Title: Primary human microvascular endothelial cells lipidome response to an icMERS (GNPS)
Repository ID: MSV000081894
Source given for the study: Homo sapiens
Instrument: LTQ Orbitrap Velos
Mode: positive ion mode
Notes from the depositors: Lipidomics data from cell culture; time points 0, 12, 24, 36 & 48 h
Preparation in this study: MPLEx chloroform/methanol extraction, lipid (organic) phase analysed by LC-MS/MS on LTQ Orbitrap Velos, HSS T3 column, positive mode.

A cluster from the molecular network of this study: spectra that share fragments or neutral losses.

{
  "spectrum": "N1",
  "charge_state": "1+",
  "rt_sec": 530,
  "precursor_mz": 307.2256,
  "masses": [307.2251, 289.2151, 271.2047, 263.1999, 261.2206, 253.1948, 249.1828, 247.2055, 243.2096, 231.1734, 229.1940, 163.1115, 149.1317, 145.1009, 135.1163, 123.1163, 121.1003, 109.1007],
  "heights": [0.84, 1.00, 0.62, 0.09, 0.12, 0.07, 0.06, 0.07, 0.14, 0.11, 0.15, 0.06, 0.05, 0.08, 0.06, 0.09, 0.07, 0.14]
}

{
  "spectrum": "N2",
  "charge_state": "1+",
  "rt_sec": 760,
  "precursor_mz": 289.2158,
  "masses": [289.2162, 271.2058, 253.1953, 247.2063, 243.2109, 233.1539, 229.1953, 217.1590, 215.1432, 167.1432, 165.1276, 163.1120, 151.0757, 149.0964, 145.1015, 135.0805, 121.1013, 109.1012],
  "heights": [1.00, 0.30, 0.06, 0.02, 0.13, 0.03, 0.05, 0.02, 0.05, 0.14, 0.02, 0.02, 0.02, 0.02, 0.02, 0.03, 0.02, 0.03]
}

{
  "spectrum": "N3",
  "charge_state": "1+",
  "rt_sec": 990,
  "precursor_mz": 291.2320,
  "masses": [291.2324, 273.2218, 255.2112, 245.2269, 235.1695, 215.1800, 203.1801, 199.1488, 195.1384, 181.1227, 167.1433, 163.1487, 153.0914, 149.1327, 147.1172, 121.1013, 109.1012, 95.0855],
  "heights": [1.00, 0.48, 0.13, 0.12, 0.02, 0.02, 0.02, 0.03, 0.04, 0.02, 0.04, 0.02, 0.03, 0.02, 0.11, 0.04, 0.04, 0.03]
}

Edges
N3 - N2: 2.0161 (+H2)
N1 - N3: 15.9936 (+O)

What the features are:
N3: Formula C19H30O2, ion [M+H]+. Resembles Androsterone (CC12CCC3C(CCC4CC(O)CCC43C)C1CCC2=O) but not peak for peak; possibly an isomer.
N2: The ion is C19H29O2+.
N1: C19H30O3, [M+H]+: Oxandrolone or an isomer (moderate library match). CC12COC(=O)CC1CCC1C2CCC2(C)C1CCC2(C)O
